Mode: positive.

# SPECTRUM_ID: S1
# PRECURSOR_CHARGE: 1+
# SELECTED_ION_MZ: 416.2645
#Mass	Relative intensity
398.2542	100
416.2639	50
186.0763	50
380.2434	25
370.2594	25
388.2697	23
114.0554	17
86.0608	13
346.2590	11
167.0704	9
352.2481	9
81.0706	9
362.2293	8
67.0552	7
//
Ion C21H38NO7+, likely [M+H]+ of C21H37NO7; structure open. Energy setting: 27.5.
Peak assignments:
  67.0552: C5H7+
  81.0706: C6H9+
  86.0608: C4H8NO+
  114.0554: C5H8NO2+
  167.0704: C9H11O3+
  186.0763: C8H12NO4+
  346.2590: C18H36NO5+
  370.2594: C20H36NO5+
  380.2434: C21H34NO5+
  388.2697: C20H38NO6+
  398.2542: C21H36NO6+
  416.2639: precursor

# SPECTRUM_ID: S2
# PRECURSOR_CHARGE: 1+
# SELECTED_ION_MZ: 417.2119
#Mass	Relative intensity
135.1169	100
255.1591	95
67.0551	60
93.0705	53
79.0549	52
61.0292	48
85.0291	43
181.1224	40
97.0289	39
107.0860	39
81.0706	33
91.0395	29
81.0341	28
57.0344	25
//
The ion is C20H33O9+. Energy setting: 27.5.
Peak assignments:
  57.0344: C3H5O+
  61.0292: C2H5O2+
  67.0551: C5H7+
  79.0549: C6H7+
  81.0341: C5H5O+
  81.0706: C6H9+
  85.0291: C4H5O2+
  91.0395: C3H7O3+
  93.0705: C7H9+
  97.0289: C5H5O2+
  107.0860: C8H11+
  135.1169: C10H15+
  181.1224: C11H17O2+
  255.1591: C14H23O4+

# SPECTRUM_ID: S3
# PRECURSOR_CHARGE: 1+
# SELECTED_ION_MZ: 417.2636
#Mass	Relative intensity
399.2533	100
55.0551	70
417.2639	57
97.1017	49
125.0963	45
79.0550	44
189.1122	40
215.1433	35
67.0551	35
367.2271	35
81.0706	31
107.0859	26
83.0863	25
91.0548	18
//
The ion is C25H37O5+. Energy setting: 27.5.
Peak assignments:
  55.0551: C4H7+
  67.0551: C5H7+
  79.0550: C6H7+
  81.0706: C6H9+
  83.0863: C6H11+
  91.0548: C7H7+
  97.1017: C7H13+
  107.0859: C8H11+
  125.0963: C8H13O+
  189.1122: C9H17O4+
  215.1433: C15H19O+
  367.2271: C24H31O3+
  399.2533: C25H35O4+
  417.2639: precursor

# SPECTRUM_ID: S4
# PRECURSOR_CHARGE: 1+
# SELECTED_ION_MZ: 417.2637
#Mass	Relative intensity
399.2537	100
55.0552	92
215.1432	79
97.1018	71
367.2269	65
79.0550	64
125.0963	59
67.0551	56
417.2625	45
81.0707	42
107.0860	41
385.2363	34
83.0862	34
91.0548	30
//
The ion is C25H37O5+. Energy setting: 27.5.
Peak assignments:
  55.0552: C4H7+
  67.0551: C5H7+
  79.0550: C6H7+
  81.0707: C6H9+
  83.0862: C6H11+
  91.0548: C7H7+
  97.1018: C7H13+
  107.0860: C8H11+
  125.0963: C8H13O+
  215.1432: C15H19O+
  367.2269: C24H31O3+
  399.2537: C25H35O4+
  417.2625: precursor

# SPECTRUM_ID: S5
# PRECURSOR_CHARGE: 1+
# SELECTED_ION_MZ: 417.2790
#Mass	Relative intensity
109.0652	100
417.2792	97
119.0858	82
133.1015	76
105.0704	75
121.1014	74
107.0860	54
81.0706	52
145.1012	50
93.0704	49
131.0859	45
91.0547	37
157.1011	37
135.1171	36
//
Best ion formula, uncertain: C29H37O2+. Energy setting: 27.5.
Peak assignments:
  81.0706: C6H9+
  91.0547: C7H7+
  93.0704: C7H9+
  105.0704: C8H9+
  107.0860: C8H11+
  109.0652: C7H9O+
  119.0858: C9H11+
  121.1014: C9H13+
  131.0859: C10H11+
  133.1015: C10H13+
  135.1171: C10H15+
  145.1012: C11H13+
  157.1011: C12H13+
  417.2792: precursor

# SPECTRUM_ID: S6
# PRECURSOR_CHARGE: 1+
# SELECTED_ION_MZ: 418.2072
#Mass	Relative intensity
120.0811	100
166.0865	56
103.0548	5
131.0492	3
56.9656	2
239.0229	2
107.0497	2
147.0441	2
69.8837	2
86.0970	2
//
The ion is best explained as C19H32NO9+. Energy setting: 27.5.
Peak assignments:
  103.0548: C8H7+
  166.0865: C9H12NO2+

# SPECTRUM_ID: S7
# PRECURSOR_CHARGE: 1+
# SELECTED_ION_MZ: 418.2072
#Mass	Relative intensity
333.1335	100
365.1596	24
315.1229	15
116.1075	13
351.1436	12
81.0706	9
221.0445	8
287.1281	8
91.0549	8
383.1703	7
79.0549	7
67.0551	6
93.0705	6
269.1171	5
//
Ion C19H32NO9+, likely [M+NH4]+ of C19H28O9; structure open. Energy setting: 27.5.
Peak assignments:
  67.0551: C5H7+
  79.0549: C6H7+
  81.0706: C6H9+
  91.0549: C7H7+
  93.0705: C7H9+
  221.0445: C11H9O5+
  269.1171: C17H17O3+
  287.1281: C17H19O4+
  315.1229: C18H19O5+
  333.1335: C18H21O6+
  365.1596: C19H25O7+
  383.1703: C19H27O8+

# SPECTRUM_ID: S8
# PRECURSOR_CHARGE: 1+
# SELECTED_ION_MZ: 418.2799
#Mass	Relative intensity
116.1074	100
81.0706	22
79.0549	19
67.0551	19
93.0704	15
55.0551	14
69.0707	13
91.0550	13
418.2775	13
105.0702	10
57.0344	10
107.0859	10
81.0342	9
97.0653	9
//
The ion is C21H40NO7+. Energy setting: 27.5.
Peak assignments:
  55.0551: C4H7+
  57.0344: C3H5O+
  67.0551: C5H7+
  69.0707: C5H9+
  79.0549: C6H7+
  81.0342: C5H5O+
  81.0706: C6H9+
  91.0550: C7H7+
  93.0704: C7H9+
  97.0653: C6H9O+
  105.0702: C8H9+
  107.0859: C8H11+
  116.1074: C6H14NO+
  418.2775: precursor

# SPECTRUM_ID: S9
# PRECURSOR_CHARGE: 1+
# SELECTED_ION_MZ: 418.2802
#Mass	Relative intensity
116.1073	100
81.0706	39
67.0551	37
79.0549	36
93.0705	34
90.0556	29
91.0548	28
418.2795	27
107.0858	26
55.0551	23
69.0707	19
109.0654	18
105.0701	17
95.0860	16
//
The ion is C21H40NO7+. Energy setting: 27.5.
Peak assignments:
  55.0551: C4H7+
  67.0551: C5H7+
  69.0707: C5H9+
  79.0549: C6H7+
  81.0706: C6H9+
  90.0556: C3H8NO2+
  91.0548: C7H7+
  93.0705: C7H9+
  95.0860: C7H11+
  105.0701: C8H9+
  107.0858: C8H11+
  109.0654: C7H9O+
  116.1073: C6H14NO+
  418.2795: precursor

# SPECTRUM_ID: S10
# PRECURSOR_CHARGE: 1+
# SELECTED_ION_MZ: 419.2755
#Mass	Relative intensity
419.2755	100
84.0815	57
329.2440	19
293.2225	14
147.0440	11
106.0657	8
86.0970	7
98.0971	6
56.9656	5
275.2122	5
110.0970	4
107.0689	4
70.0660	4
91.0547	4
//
Ion C20H39N2O7+; neutral C20H38N2O7, RDBE 3; structure open. Energy setting: 27.5.
Peak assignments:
  70.0660: C4H8N+
  84.0815: C5H10N+
  86.0970: C5H12N+
  91.0547: C7H7+
  98.0971: C6H12N+
  106.0657: C7H8N+
  110.0970: C7H12N+
  147.0440: C9H7O2+
  275.2122: C17H27N2O+
  293.2225: C17H29N2O2+
  329.2440: C17H33N2O4+
  419.2755: precursor

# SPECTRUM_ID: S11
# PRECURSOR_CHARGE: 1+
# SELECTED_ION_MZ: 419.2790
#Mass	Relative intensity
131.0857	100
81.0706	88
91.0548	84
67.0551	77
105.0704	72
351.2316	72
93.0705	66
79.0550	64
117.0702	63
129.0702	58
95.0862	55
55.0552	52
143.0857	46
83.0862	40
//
The ion is C25H39O5+. Energy setting: 27.5.
Peak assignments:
  55.0552: C4H7+
  67.0551: C5H7+
  79.0550: C6H7+
  81.0706: C6H9+
  83.0862: C6H11+
  91.0548: C7H7+
  93.0705: C7H9+
  95.0862: C7H11+
  105.0704: C8H9+
  117.0702: C9H9+
  129.0702: C10H9+
  131.0857: C10H11+
  143.0857: C11H11+

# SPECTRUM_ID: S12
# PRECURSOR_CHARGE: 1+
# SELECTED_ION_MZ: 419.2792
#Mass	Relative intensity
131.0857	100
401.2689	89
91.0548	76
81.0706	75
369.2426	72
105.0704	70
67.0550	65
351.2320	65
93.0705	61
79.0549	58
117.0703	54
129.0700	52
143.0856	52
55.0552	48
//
The ion is C25H39O5+. Energy setting: 27.5.
Peak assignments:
  55.0552: C4H7+
  67.0550: C5H7+
  79.0549: C6H7+
  81.0706: C6H9+
  91.0548: C7H7+
  93.0705: C7H9+
  105.0704: C8H9+
  117.0703: C9H9+
  129.0700: C10H9+
  131.0857: C10H11+
  143.0856: C11H11+
  351.2320: C24H31O2+
  369.2426: C24H33O3+
  401.2689: C25H37O4+

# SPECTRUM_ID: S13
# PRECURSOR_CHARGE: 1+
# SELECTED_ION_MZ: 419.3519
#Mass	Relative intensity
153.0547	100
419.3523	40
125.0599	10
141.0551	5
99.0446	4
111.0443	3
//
Ion C27H47O3+, likely [M+H]+ of C27H46O3; structure open. Energy setting: 27.5.
Candidates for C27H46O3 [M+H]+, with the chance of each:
  CCCCCCCCCCCCCCCCCCCCC1=CC(=O)C=C(OC)C1=O (in silico): 8%
  COc1c(O)cc(O)cc1CCC(C)CCCC(C)CCCC(C)CCC=C(C)C: 4%
  something else: 88%
Peak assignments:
  125.0599: C7H9O2+
  141.0551: C7H9O3+
  153.0547: C8H9O3+
  419.3523: precursor

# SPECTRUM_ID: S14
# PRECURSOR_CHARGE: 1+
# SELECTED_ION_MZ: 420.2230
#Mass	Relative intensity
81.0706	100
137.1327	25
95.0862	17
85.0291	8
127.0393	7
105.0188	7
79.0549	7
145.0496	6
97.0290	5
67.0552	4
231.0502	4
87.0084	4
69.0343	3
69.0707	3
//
Ion C19H34NO9+, likely [M+NH4]+ of C19H30O9; structure open. Energy setting: 27.5.
Candidates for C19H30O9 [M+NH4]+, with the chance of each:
  C=CC(C)(CCC=C(C)C)OC1OC(COC(=O)CC(=O)O)C(O)C(O)C1O: 44%
  CC(C)=CCCC(C)=CCOC1OC(COC(=O)CC(=O)O)C(O)C(O)C1O: 33%
  something else: 23%
Peak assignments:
  67.0552: C5H7+
  79.0549: C6H7+
  81.0706: C6H9+
  85.0291: C4H5O2+
  95.0862: C7H11+
  97.0290: C5H5O2+
  105.0188: C3H5O4+
  127.0393: C6H7O3+
  137.1327: C10H17+
  145.0496: C6H9O4+
  231.0502: C9H11O7+

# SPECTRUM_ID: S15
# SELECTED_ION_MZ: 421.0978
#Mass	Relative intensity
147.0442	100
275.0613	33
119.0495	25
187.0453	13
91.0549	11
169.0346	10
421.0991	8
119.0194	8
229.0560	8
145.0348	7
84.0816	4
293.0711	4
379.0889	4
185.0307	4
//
Unassigned. Energy setting: 27.5.

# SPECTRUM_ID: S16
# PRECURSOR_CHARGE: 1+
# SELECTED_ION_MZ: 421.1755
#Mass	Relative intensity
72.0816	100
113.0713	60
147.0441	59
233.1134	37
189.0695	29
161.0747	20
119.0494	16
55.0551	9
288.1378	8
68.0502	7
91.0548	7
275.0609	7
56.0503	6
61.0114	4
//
Ion C16H29N4O7S+, likely [M+H]+ of C16H28N4O7S; structure open. Energy setting: 27.5.
Candidates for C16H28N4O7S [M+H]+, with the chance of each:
  CSCCC(NC(=O)CN)C(=O)NC(C(=O)NC(CC(=O)O)C(=O)O)C(C)C (in silico): 16%
  something else: 84%
Peak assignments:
  55.0551: C4H7+
  56.0503: C3H6N+
  61.0114: C2H5S+
  68.0502: C4H6N+
  72.0816: C4H10N+
  91.0548: C7H7+
  113.0713: C5H9N2O+
  119.0494: C8H7O+
  147.0441: C9H7O2+
  161.0747: C6H13N2OS+
  189.0695: C7H13N2O2S+
  233.1134: C9H17N2O5+
  288.1378: C12H22N3O3S+

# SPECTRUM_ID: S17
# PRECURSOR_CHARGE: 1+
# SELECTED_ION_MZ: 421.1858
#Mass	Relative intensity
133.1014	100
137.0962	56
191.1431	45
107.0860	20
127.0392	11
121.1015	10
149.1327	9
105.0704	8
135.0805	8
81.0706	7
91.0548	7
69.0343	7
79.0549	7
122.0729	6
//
The ion is C22H29O8+. Energy setting: 27.5.
Peak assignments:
  69.0343: C4H5O+
  79.0549: C6H7+
  81.0706: C6H9+
  91.0548: C7H7+
  105.0704: C8H9+
  107.0860: C8H11+
  121.1015: C9H13+
  127.0392: C6H7O3+
  133.1014: C10H13+
  135.0805: C9H11O+
  137.0962: C9H13O+
  149.1327: C11H17+
  191.1431: C13H19O+

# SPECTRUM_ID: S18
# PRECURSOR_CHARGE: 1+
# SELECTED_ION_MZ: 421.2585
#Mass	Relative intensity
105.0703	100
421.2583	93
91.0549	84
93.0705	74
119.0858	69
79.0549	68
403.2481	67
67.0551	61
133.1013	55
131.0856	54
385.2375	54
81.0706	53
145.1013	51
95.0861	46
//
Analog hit: Bufalin | CC12CCC(O)CC1CCC1C2CCC2(C)C(c3ccc(=O)oc3)CCC12O | [M+H]+ | delta +34.0055 | +H2O2. So [M+H]+ of C24H36O6. Suggests two hydroxyls across a double bond. Treat the relationship as a lead only. Energy setting: 27.5.
Peak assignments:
  67.0551: C5H7+
  79.0549: C6H7+
  81.0706: C6H9+
  91.0549: C7H7+
  93.0705: C7H9+
  95.0861: C7H11+
  105.0703: C8H9+
  119.0858: C9H11+
  131.0856: C10H11+
  133.1013: C10H13+
  145.1013: C11H13+
  385.2375: C24H33O4+
  403.2481: C24H35O5+
  421.2583: precursor

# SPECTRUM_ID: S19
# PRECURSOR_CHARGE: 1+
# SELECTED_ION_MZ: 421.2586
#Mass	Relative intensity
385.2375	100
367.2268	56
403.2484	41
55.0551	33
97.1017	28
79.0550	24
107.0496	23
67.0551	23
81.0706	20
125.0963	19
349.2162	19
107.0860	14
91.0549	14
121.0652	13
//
The ion is C24H37O6+. Energy setting: 27.5.
Peak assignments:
  55.0551: C4H7+
  67.0551: C5H7+
  79.0550: C6H7+
  81.0706: C6H9+
  91.0549: C7H7+
  97.1017: C7H13+
  107.0496: C7H7O+
  107.0860: C8H11+
  121.0652: C8H9O+
  125.0963: C8H13O+
  349.2162: C24H29O2+
  367.2268: C24H31O3+
  385.2375: C24H33O4+
  403.2484: C24H35O5+

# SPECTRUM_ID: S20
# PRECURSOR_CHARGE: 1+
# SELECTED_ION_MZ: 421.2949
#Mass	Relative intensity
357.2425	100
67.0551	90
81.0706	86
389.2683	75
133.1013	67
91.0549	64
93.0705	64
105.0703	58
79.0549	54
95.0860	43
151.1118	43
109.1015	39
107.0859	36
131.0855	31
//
The ion is C25H41O5+. Energy setting: 27.5.
Peak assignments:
  67.0551: C5H7+
  79.0549: C6H7+
  81.0706: C6H9+
  91.0549: C7H7+
  93.0705: C7H9+
  95.0860: C7H11+
  105.0703: C8H9+
  107.0859: C8H11+
  109.1015: C8H13+
  131.0855: C10H11+
  133.1013: C10H13+
  151.1118: C10H15O+
  357.2425: C23H33O3+

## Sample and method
Source given for the study: Broussonetia papyrifera
Mass spectrometer: Q Exactive
Project: Reference metabolome of Broussonetia papyrifera, several tissues, redundant spectra removed
